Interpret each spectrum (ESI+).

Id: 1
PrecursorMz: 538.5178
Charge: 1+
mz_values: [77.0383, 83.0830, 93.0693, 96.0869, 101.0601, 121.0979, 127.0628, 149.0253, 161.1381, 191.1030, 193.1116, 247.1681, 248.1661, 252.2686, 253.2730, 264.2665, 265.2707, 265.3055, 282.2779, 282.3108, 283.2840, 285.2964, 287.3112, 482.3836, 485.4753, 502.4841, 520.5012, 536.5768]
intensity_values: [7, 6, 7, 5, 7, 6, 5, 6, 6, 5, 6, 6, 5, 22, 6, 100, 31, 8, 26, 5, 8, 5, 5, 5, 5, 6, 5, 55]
label: ["C6H5+", null, "C7H9+", null, "C5H9O2+", null, null, null, null, null, null, null, null, "C17H34N+", null, "C18H34N+", null, null, "C18H36NO+", null, null, null, null, null, null, null, null, null]
Call: Cer 18:1;O2/16:0, C34H67NO3, [M+H]+; ceramide by its class-specific fragments. Eluted at 9.2 min.

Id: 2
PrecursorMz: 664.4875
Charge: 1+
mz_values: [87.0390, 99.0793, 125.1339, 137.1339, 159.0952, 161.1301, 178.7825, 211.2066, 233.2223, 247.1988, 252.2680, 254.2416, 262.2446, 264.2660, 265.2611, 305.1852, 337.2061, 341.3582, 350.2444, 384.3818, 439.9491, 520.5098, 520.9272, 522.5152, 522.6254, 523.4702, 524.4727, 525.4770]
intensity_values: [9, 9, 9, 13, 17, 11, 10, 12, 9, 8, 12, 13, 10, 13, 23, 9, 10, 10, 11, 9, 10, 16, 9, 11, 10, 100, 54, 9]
label: [null, "C6H11O+", null, null, null, null, null, "C14H27O+", null, null, "C17H34N+", null, null, null, null, "C15H30O4P+", null, null, "C17H37NO4P+", "C24H50NO2+", null, "C34H66NO2+ (loss of CH5O6P)", null, null, null, "C33H63O4+ (loss of C2H8NO4P)", null, null]
Call: phosphatidylethanolamine; PE 30:0; C35H70NO8P; [M+H]+. Eluted at 9.8 min.

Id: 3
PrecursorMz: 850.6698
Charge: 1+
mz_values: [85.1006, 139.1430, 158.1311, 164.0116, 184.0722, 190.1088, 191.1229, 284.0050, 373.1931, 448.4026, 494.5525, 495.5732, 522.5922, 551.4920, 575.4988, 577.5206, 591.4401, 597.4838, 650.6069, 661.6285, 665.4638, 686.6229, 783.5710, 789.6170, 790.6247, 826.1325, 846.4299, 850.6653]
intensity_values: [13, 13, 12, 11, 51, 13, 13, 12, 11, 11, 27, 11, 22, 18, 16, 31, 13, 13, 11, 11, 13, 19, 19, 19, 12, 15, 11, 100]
label: ["C6H13+", null, null, null, null, null, null, null, null, null, null, null, null, null, "C37H67O4+", "C37H69O4+", null, null, "C41H80NO4+", null, null, null, null, "C48H86O6P+ (loss of C2H7NO)", "C48H87O6P+•", null, null, "precursor"]
Call: Level 3: PC O-42:5 | C50H92NO7P | [M+H]+. Eluted at 11.2 min.

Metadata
Study organism: Pseudomonas aeruginosa group
Instrument: maXis
Setting: pH 8.5
Material: sputum culture in artificial CF medium
Title: WinCF pH Experiments
